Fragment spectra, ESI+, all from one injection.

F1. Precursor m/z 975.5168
457.3683 : 1.00 <C30H49O3+>
439.3572 : 0.92 <C30H47O2+>
421.3458 : 0.36 <C30H45O+>
163.0603 : 0.34 <C6H11O5+>
458.3714 : 0.32
440.3589 : 0.31
141.0174 : 0.22 <C6H5O4+>
145.0496 : 0.20 <C6H9O4+>
159.0284 : 0.15 <C6H7O5+>
615.3868 : 0.11 <C36H55O8+>
455.3573 : 0.10
422.3513 : 0.10
177.0409 : 0.09
263.2003 : 0.09 <C17H27O2+>
ID: C48H79O20+; most likely C48H78O20 as [M+H]+. No structure assigned. tR 272 s.

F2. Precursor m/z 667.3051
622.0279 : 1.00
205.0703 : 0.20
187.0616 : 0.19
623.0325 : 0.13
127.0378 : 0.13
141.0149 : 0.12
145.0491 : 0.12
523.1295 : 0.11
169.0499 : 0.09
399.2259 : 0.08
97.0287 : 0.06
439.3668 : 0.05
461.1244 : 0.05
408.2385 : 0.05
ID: No annotation. tR 273 s.

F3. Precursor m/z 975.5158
457.3682 : 1.00 <C30H49O3+>
439.3571 : 0.90 <C30H47O2+>
458.3708 : 0.41
163.0607 : 0.34 <C6H11O5+>
421.3474 : 0.34 <C30H45O+>
440.3611 : 0.28
141.0190 : 0.23 <C6H5O4+>
145.0495 : 0.16 <C6H9O4+>
615.3906 : 0.15 <C36H55O8+>
159.0286 : 0.15 <C6H7O5+>
422.3507 : 0.13
219.1752 : 0.11 <C15H23O+>
321.0808 : 0.10 <C12H17O10+>
263.2046 : 0.08
ID: C48H79O20+; most likely C48H78O20 as [M+H]+. No structure assigned. tR 286 s.

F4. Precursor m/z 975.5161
457.3686 : 1.00 <C30H49O3+>
439.3573 : 0.91 <C30H47O2+>
458.3730 : 0.37
421.3469 : 0.37 <C30H45O+>
163.0599 : 0.34 <C6H11O5+>
440.3630 : 0.32
141.0170 : 0.15
145.0503 : 0.14 <C6H9O4+>
159.0293 : 0.13 <C6H7O5+>
615.3898 : 0.12 <C36H55O8+>
422.3502 : 0.11
177.0384 : 0.08
381.3143 : 0.08 <C27H41O+>
263.2014 : 0.07 <C17H27O2+>
ID: C48H79O20+; most likely C48H78O20 as [M+H]+. No structure assigned. tR 287 s.

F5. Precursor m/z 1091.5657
423.3634 : 1.00 <C30H47O+>
424.3663 : 0.35
163.0605 : 0.24 <C6H11O5+>
573.4156 : 0.22
141.0185 : 0.22 <C6H5O4+>
405.3516 : 0.22 <C30H45+>
441.3729 : 0.21 <C30H49O2+>
555.4058 : 0.15
599.3967 : 0.14
203.1798 : 0.13 <C15H23+>
145.0497 : 0.11 <C6H9O4+>
159.0290 : 0.09 <C6H7O5+>
574.4194 : 0.08
442.3775 : 0.07
ID: C53H87O23+; most likely C53H86O23 as [M+H]+. No structure assigned. tR 294 s.
Possible structures for C53H86O23 [M+H]+ (probability): CC1(C)CC(OC2OCC(O)C(O)C2O)C2(C)CCC3(C)C(=CCC4C5(C)CCC(OC6OC(C(=O)O)C(O)C(O)C6OC6OC(CO)C(O)C(O)C6OC6OC(CO)C(O)C(O)C6O)C(C)(CO)C5CCC43C)C2C1 (in silico) 0.09; CC1(C)CC2C3=CCC4C5(C)CCC(OC6OC(C(=O)O)C(O)C(O)C6OC6OC(CO)C(O)C(O)C6OC6OC(CO)C(O)C(O)C6O)C(C)(CO)C5CCC4(C)C3(C)CCC2(C)CC1OC1OCC(O)C(O)C1O 0.08; something else 0.83

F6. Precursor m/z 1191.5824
247.0818 : 1.00 <C10H15O7+>
187.0605 : 0.90 <C8H11O5+>
439.3584 : 0.40 <C30H47O2+>
127.0392 : 0.38 <C6H7O3+>
457.3682 : 0.28 <C30H49O3+>
421.3484 : 0.25 <C30H45O+>
379.1237 : 0.21 <C15H23O11+>
141.0184 : 0.16 <C6H5O4+>
109.0285 : 0.15 <C6H5O2+>
169.0504 : 0.15 <C8H9O4+>
229.0710 : 0.13 <C10H13O6+>
440.3618 : 0.12
248.0841 : 0.12
422.3494 : 0.09
ID: C57H91O26+; most likely C57H90O26 as [M+H]+. No structure assigned. Class: Organooxygen compounds. tR 295 s.

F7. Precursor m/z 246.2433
246.2429 : 1.00 <precursor>
228.2311 : 0.21 <C14H30NO+>
106.0854 : 0.08 <C4H12NO2+>
127.0394 : 0.07
88.0762 : 0.05 <C4H10NO+>
202.2142 : 0.04
229.2332 : 0.04
ID: Ion formula C14H32NO2+; adduct and structure open. tR 302 s.
Possible structures (probability): 2-[decyl(2-hydroxyethyl)amino]ethanol, CCCCCCCCCCN(CCO)CCO as [M+H]+ 0.16; Myristic acid, CCCCCCCCCCCCCC(=O)O as [M+NH4]+ 0.06; something else 0.78

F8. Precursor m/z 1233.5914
247.0809 : 1.00 <C10H15O7+>
187.0603 : 0.48 <C8H11O5+>
229.0704 : 0.31 <C10H13O6+>
421.1339 : 0.31 <C17H25O12+>
175.0598 : 0.28 <C7H11O5+>
127.0390 : 0.21 <C6H7O3+>
169.0496 : 0.15 <C8H9O4+>
248.0852 : 0.12
157.0487 : 0.11 <C7H9O4+>
289.0901 : 0.08
141.0178 : 0.07 <C6H5O4+>
163.0595 : 0.05 <C6H11O5+>
145.0488 : 0.05 <C6H9O4+>
188.0641 : 0.05
ID: Ion formula C59H93O27+; adduct and structure open. Class: Prenol lipids. tR 304 s.

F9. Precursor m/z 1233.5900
289.0921 : 1.00 <C12H17O8+>
229.0708 : 0.51 <C10H13O6+>
169.0493 : 0.32 <C8H9O4+>
127.0389 : 0.15 <C6H7O3+>
439.3576 : 0.15 <C30H47O2+>
290.0953 : 0.15
457.3692 : 0.13 <C30H49O3+>
187.0600 : 0.12 <C8H11O5+>
421.3468 : 0.10 <C30H45O+>
109.0283 : 0.09 <C6H5O2+>
145.0497 : 0.07 <C6H9O4+>
141.0189 : 0.07 <C6H5O4+>
211.0599 : 0.06 <C10H11O5+>
163.0604 : 0.05 <C6H11O5+>
ID: Ion formula C59H93O27+; adduct and structure open. Class: Organooxygen compounds. tR 309 s.

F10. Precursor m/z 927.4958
437.3399 : 1.00 <C30H45O2+>
455.3518 : 0.91 <C30H47O3+>
423.3635 : 0.30 <C30H47O+>
419.3338 : 0.24
141.0180 : 0.24 <C6H5O4+>
456.3580 : 0.24
439.3549 : 0.23 <C30H47O2+>
129.0544 : 0.20 <C6H9O3+>
438.3448 : 0.20
159.0283 : 0.18 <C6H7O5+>
457.3658 : 0.17 <C30H49O3+>
421.3456 : 0.17 <C30H45O+>
613.3787 : 0.17 <C29H57O13+>
189.1649 : 0.13
ID: C47H75O18+; most likely C47H74O18 as [M+H]+. No structure assigned. Class: Prenol lipids. tR 317 s.

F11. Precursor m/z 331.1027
109.0285 : 1.00 <C6H5O2+>
127.0387 : 0.84 <C6H7O3+>
97.0288 : 0.13 <C5H5O2+>
139.0383 : 0.08 <C7H7O3+>
169.0510 : 0.08
128.0424 : 0.07
81.0348 : 0.07
110.0327 : 0.03
ID: Ion formula C14H19O9+; adduct and structure open. Class: Carboxylic acids and derivatives. tR 323 s.
Possible structures for C14H20O10 [M+H-H2O]+ (probability): CC(=O)OCC1OC(O)C(OC(C)=O)C(OC(C)=O)C1OC(C)=O 0.18; something else 0.82

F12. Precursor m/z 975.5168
457.3677 : 1.00 <C30H49O3+>
439.3579 : 0.87 <C30H47O2+>
453.3372 : 0.66 <C30H45O3+>
455.3515 : 0.44 <C30H47O3+>
141.0183 : 0.43 <C6H5O4+>
163.0600 : 0.40 <C6H11O5+>
421.3461 : 0.34 <C30H45O+>
458.3726 : 0.33
440.3611 : 0.32
471.3473 : 0.30 <C30H47O4+>
454.3394 : 0.26
437.3432 : 0.24 <C30H45O2+>
435.3274 : 0.22 <C30H43O2+>
145.0500 : 0.19 <C6H9O4+>
ID: C48H79O20+; most likely C48H78O20 as [M+H]+. No structure assigned. tR 323 s.

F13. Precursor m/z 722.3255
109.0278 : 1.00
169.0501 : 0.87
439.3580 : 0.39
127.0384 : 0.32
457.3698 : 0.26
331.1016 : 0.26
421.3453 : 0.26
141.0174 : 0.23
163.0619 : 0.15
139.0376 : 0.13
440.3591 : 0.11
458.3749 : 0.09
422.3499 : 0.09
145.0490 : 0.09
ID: Unknown. tR 327 s.

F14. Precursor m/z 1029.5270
423.3624 : 1.00 <C30H47O+>
424.3662 : 0.37
405.3515 : 0.24 <C30H45+>
141.0186 : 0.14 <C6H5O4+>
129.0553 : 0.09 <C6H9O3+>
147.0663 : 0.09
406.3551 : 0.08
203.1811 : 0.08
599.3973 : 0.08
217.1952 : 0.06 <C16H25+>
527.3728 : 0.06
163.0610 : 0.06 <C6H11O5+>
159.0297 : 0.06 <C6H7O5+>
581.3843 : 0.05 <C36H53O6+>
ID: [M+H]+ of C51H80O21: Pisumsaponin I, CC1OC(OC2C(OC3C(OC4CCC5(C)C(CCC6(C)C5CC=C5C7CC(C)(C)CC(OC(=O)CC(=O)O)C7(C)CCC56C)C4(C)CO)OC(C(=O)O)C(O)C3O)OC(CO)C(O)C2O)C(O)C(O)C1O, or an isomer much like it. Class: Prenol lipids. tR 334 s.
Possible structures for C51H80O21 [M+H]+ (probability): 3-(4'O-Malonyl)Rha(1-2)Gal(1-2)GluA-Soyasaponenol B( NMR), CC1OC(OC2C(OC3C(OC4CCC5(C)C(CCC6(C)C5CC=C5C7CC(C)(C)CC(O)C7(C)CCC56C)C4(C)CO)OC(C(=O)O)C(O)C3O)OC(CO)C(O)C2O)C(O)C(O)C1OC(=O)CC(=O)O 0.30; Pisumsaponin I, CC1OC(OC2C(OC3C(OC4CCC5(C)C(CCC6(C)C5CC=C5C7CC(C)(C)CC(OC(=O)CC(=O)O)C7(C)CCC56C)C4(C)CO)OC(C(=O)O)C(O)C3O)OC(CO)C(O)C2O)C(O)C(O)C1O 0.15; something else 0.55

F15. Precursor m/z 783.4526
439.3576 : 1.00 <C30H47O2+>
457.3695 : 0.87 <C30H49O3+>
421.3473 : 0.49 <C30H45O+>
141.0182 : 0.39 <C6H5O4+>
458.3733 : 0.27
440.3617 : 0.17
263.1983 : 0.16
203.1791 : 0.14 <C15H23+>
189.1641 : 0.14 <C14H21+>
219.1766 : 0.14
207.1732 : 0.13
422.3513 : 0.12
215.1785 : 0.12 <C16H23+>
193.1616 : 0.12
ID: C41H67O14+; most likely C41H66O14 as [M+H]+. No structure assigned. tR 336 s.

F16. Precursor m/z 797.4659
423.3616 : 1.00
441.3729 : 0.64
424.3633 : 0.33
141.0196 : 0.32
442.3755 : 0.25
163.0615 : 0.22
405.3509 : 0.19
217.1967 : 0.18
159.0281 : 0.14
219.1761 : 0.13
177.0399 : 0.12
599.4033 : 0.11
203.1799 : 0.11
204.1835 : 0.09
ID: Unknown. tR 347 s.

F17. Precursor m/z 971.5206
423.3627 : 1.00 <C30H47O+>
424.3654 : 0.32
405.3524 : 0.26 <C30H45+>
469.3671 : 0.25 <C31H49O3+>
141.0177 : 0.14 <C6H5O4+>
451.3581 : 0.14 <C31H47O2+>
147.0653 : 0.13 <C6H11O4+>
129.0546 : 0.10 <C6H9O3+>
406.3548 : 0.09
203.1797 : 0.09 <C15H23+>
581.3815 : 0.08 <C36H53O6+>
470.3687 : 0.08
217.1939 : 0.07
159.0280 : 0.07 <C6H7O5+>
ID: C49H79O19+; most likely C49H78O19 as [M+H]+. No structure assigned. tR 386 s.

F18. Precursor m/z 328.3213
328.3204 : 1.00 <precursor>
310.3119 : 0.13 <C20H40NO+>
106.0857 : 0.07 <C4H12NO2+>
149.0610 : 0.07
83.0859 : 0.05 <C6H11+>
88.0747 : 0.04
ID: Ion formula C20H42NO2+; adduct and structure open. tR 397 s.
Possible structures for C20H41NO2 [M+H]+ (probability): N,N-Dimethylsphingosine, CCCCCCCCCCCCCC=CC(O)C(CO)N(C)C 0.25; 6-(tetradecylamino)hexanoic acid, CCCCCCCCCCCCCCNCCCCCC(=O)O 0.10; NAE 18:0, CCCCCCCCCCCCCCCCCC(=O)NCCO 0.07; something else 0.58

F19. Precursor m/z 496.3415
184.0735 : 1.00 <C5H15NO4P+>
104.1072 : 0.23 <C5H14NO+>
496.3404 : 0.15 <precursor>
124.9999 : 0.06 <C2H6O4P+>
185.0759 : 0.05
478.3291 : 0.04 <C24H49NO6P+>
258.1110 : 0.04
313.2751 : 0.04
86.0977 : 0.04
ID: lysophosphatidylcholine; LPC 16:0; C24H50NO7P; [M+H]+. tR 422 s.

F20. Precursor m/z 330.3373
330.3380 : 1.00 <precursor>
312.3266 : 0.12 <C20H42NO+>
106.0863 : 0.04
88.0762 : 0.03
313.3298 : 0.03
102.0917 : 0.02
286.3127 : 0.02
149.0597 : 0.01
ID: Ion formula C20H44NO2+; adduct and structure open. Class: Fatty Acyls. tR 424 s.

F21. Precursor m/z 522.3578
184.0737 : 1.00 <C5H15NO4P+>
104.1083 : 0.17
522.3579 : 0.16 <precursor>
185.0735 : 0.08
258.1077 : 0.05
125.0013 : 0.05
271.0609 : 0.05
504.3447 : 0.05 <C26H51NO6P+>
ID: Fragments are those of a lysophosphatidylcholine. Mass fits LPC 18:1, C26H52NO7P, as [M+H]+. tR 432 s.

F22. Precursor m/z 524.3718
184.0739 : 1.00 <C5H15NO4P+>
104.1077 : 0.21 <C5H14NO+>
524.3714 : 0.20 <precursor>
185.0753 : 0.06
124.9989 : 0.06 <C2H6O4P+>
506.3650 : 0.05
341.2995 : 0.03
105.1102 : 0.02
86.0956 : 0.02
258.1078 : 0.02
ID: Level 3: LPC 18:0 | C26H54NO7P | [M+H]+. Branching and the place of the chain on the backbone are not determined. tR 459 s.

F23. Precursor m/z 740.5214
599.5042 : 1.00 <C39H67O4+>
600.5062 : 0.54
184.0746 : 0.16
306.2794 : 0.12 <C20H36NO+>
263.2372 : 0.09 <C18H31O+>
95.0864 : 0.08 <C7H11+>
601.5054 : 0.07
109.1062 : 0.05
149.1349 : 0.05
ID: Ion formula C41H75NO8P+; adduct and structure open. Class: Glycerophospholipids. tR 490 s.

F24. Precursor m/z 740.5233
599.5041 : 1.00 <C39H67O4+>
600.5055 : 0.50
184.0745 : 0.28
306.2790 : 0.10 <C20H36NO+>
337.2704 : 0.09
263.2394 : 0.07
601.5140 : 0.06
585.4478 : 0.05 <C30H66O8P+>
304.2697 : 0.05
ID: Ion formula C41H75NO8P+; adduct and structure open. Class: Glycerophospholipids. tR 495 s.

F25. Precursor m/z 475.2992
307.1094 : 1.00 <C16H20O4P+>
363.1735 : 0.92 <C20H28O4P+>
251.0476 : 0.90 <C12H12O4P+>
364.1764 : 0.26
308.1134 : 0.22
252.0488 : 0.21
419.2316 : 0.06
365.1893 : 0.04
147.1166 : 0.04
ID: C28H44O4P+; most likely C28H43O4P as [M+H]+. No structure assigned. Class: Organic phosphoric acids and derivatives. tR 495 s.
Possible structures for C28H43O4P [M+H]+ (probability): bis(2,4-ditert-butylphenyl) hydrogen phosphate, CC(C)(C)c1ccc(OP(=O)(O)Oc2ccc(C(C)(C)C)cc2C(C)(C)C)c(C(C)(C)C)c1 0.30; bis(2,6-ditert-butylphenyl) hydrogen phosphate, CC(C)(C)c1cccc(C(C)(C)C)c1OP(=O)(O)Oc1c(C(C)(C)C)cccc1C(C)(C)C 0.07; CC(C)(C)CC(C)(C)c1ccc(OP(=O)(O)Oc2ccc(C(C)(C)CC(C)(C)C)cc2)cc1 0.04; bis(3,5-ditert-butylphenyl) hydrogen phosphate, CC(C)(C)c1cc(OP(=O)(O)Oc2cc(C(C)(C)C)cc(C(C)(C)C)c2)cc(C(C)(C)C)c1 0.03; something else 0.56

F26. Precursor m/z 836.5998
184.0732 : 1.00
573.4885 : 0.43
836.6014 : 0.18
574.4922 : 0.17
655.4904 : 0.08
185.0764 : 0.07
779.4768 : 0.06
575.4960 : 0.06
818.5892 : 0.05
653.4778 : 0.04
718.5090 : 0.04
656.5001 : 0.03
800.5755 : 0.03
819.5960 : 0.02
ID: Not annotated. tR 518 s.

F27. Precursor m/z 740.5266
599.5036 : 1.00 <C39H67O4+>
184.0730 : 0.75 <C5H15NO4P+>
600.5079 : 0.51
596.4739 : 0.14
306.2821 : 0.14
263.2381 : 0.08 <C18H31O+>
175.1482 : 0.08 <C13H19+>
337.2727 : 0.08 <C21H37O3+>
601.5092 : 0.08
185.0769 : 0.08
597.4777 : 0.05
683.4554 : 0.05
600.4551 : 0.05
336.2606 : 0.04
ID: Ion formula C41H75NO8P+; adduct and structure open. Class: Glycerophospholipids. tR 526 s.

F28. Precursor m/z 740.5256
599.5032 : 1.00 <C39H67O4+>
184.0740 : 0.96 <C5H15NO4P+>
600.5048 : 0.50
601.5139 : 0.11
596.4719 : 0.11
263.2341 : 0.09
597.4708 : 0.07
337.2774 : 0.07
599.4167 : 0.07
306.2800 : 0.06 <C20H36NO+>
95.0831 : 0.05
307.2861 : 0.05
738.4868 : 0.04
335.2606 : 0.04
ID: Ion formula C41H75NO8P+; adduct and structure open. Class: Glycerophospholipids. tR 527 s.

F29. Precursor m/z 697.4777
599.5056 : 1.00 <C39H67O4+>
600.5065 : 0.38
337.2784 : 0.17
597.4882 : 0.16 <C39H65O4+>
263.2342 : 0.15
184.0743 : 0.11
598.4969 : 0.08
161.1317 : 0.08 <C12H17+>
695.4841 : 0.08
601.5094 : 0.08
245.2256 : 0.07 <C18H29+>
149.1324 : 0.07 <C11H17+>
155.0100 : 0.07 <C3H8O5P+>
95.0852 : 0.05 <C7H11+>
ID: C39H70O8P+; most likely C39H69O8P as [M+H]+. No structure assigned. Class: Glycerophospholipids. tR 528 s.

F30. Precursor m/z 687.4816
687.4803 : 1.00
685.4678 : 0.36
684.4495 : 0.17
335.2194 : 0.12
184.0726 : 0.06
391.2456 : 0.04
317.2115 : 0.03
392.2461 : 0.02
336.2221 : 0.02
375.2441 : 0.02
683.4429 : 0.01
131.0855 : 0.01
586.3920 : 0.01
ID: No confident match or formula. tR 534 s.

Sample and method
Source given for the study: food metagenome
Instrument: maXis
Material: food
Method: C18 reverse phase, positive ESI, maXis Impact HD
Extract: ethanol-water
Data set: GFOP - Food - Plate1-26;28
Repository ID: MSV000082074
